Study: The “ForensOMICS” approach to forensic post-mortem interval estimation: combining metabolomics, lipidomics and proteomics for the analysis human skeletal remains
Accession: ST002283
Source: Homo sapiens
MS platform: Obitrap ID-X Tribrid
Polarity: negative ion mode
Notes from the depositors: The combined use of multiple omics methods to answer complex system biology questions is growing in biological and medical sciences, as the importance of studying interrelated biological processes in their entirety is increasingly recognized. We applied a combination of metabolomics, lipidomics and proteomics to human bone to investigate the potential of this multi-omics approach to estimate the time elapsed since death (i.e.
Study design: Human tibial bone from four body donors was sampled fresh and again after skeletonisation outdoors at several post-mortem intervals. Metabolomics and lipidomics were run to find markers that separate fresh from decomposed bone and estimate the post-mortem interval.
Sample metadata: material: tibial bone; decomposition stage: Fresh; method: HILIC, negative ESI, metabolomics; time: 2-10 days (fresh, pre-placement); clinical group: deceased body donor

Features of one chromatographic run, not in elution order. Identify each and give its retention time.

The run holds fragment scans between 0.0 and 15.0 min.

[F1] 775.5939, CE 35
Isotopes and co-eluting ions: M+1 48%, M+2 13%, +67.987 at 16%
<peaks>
168.042=15 = C4H11NO4P-
715.572=100 = C40H80N2O6P- (C2H4O2 lost)
</peaks>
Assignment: [M+HCOO]- of SM 36:1;O2, C41H83N2O6P. (p = 0.96). It comes off at 7.42 min.

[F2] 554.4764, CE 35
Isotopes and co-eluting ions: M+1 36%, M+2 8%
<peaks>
209.190=5 = C14H25O-
226.216=2
237.221=6 = C16H29O-
252.232=9 = C16H30NO-
254.247=2
280.263=14 = C18H34NO-
296.258=2
460.451=3
476.445=3
478.461=5 = C31H60NO2- (C2H4O3 lost)
508.471=100 = C32H62NO3- (CH2O2 lost)
</peaks>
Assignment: The ion is C33H64NO5-. Class: Sphingolipids. (p = 1.00). It comes off at 6.77 min.

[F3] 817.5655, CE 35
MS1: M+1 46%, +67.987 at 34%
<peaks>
112.985=100 = C2H2NaO4-
168.042=5
227.245=2
287.176=2
354.170=3
432.949=2
572.466=3
689.557=66
749.577=6
</peaks>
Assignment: The ion is C41H83N2NaO10P-. Another ion of the same compound would help confirm this. (p = 0.92). It comes off at 6.82 min.

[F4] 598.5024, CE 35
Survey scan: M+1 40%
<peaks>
81.078=5
98.973=5
146.903=4
224.156=5
280.263=12 = C18H34NO-
296.258=6 = C18H34NO2-
359.313=5 = C21H43O4-
368.336=4
522.489=9 = C33H64NO3- (C2H4O3 lost)
552.498=100 = C34H66NO4- (CH2O2 lost)
</peaks>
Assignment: The ion is C35H68NO6-. (p = 1.00). It comes off at 6.10 min.

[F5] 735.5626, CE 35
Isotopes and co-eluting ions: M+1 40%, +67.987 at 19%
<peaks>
94.943=3
103.896=3
104.005=3
104.972=3
106.101=3
107.845=3
113.891=3
118.906=4
142.951=5
168.042=13 = C4H11NO4P-
175.105=4
196.108=5 = C7H19NO3P-
228.141=6
240.089=6
274.825=5
348.895=5
353.146=5
401.721=6
450.173=6
675.541=100 = C37H76N2O6P- (C2H4O2 lost)
699.474=14
</peaks>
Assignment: Lipid: SM 33:0;O2 (C38H79N2O6P, [M+HCOO]-). It comes off at 6.30 min.

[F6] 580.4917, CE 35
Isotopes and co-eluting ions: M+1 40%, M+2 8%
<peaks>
235.205=7 = C16H27O-
237.221=7 = C16H29O-
254.247=4 = C16H32NO-
255.232=3
261.221=3
280.263=22 = C18H34NO-
296.258=4
486.466=3
502.461=3
504.477=5 = C33H62NO2- (C2H4O3 lost)
534.487=100 = C34H64NO3- (CH2O2 lost)
</peaks>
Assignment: The ion is C35H66NO5-. Class: Fatty Acyls. (p = 1.00). It comes off at 6.87 min.

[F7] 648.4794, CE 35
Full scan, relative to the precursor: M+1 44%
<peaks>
112.985=100 = C2H2NaO4-
157.839=3
218.892=3
221.031=3
293.754=3
302.865=3
304.967=3
480.295=7 = C24H43NNaO7-
612.391=3
</peaks>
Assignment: The ion is C36H67NNaO7-. Another ion of the same compound would help confirm this. (p = 0.97). It comes off at 6.89 min.

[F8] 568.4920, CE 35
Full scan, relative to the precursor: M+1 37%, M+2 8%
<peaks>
223.205=5 = C15H27O-
237.221=6 = C16H29O-
249.221=3
254.247=5 = C16H32NO-
255.231=3
280.263=20 = C18H34NO-
296.258=2
474.465=2
490.461=4
492.476=4
522.487=100 = C33H64NO3- (CH2O2 lost)
</peaks>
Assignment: The ion is C34H66NO5-. Class: Sphingolipids. (p = 1.00). It comes off at 7.27 min.

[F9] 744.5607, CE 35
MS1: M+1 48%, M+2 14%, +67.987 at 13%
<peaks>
89.024=3
101.024=3
113.024=3
237.220=5 = C16H29O-
255.231=2
280.262=8 = C18H34NO-
296.258=2
536.502=25 = C34H66NO3-
698.554=100 = C40H76NO8- (CH2O2 lost)
</peaks>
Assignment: The ion is C41H78NO10-. Class: Sphingolipids. (p = 0.99). It comes off at 6.81 min.

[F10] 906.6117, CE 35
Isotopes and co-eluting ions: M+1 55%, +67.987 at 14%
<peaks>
536.502=6 = C34H66NO3-
680.541=3
698.554=5 = C40H76NO8-
860.510=3
860.606=100 = C46H86NO13- (CH2O2 lost)
860.703=2
</peaks>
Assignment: The ion is C47H88NO15-. (p = 0.99). It comes off at 6.39 min.
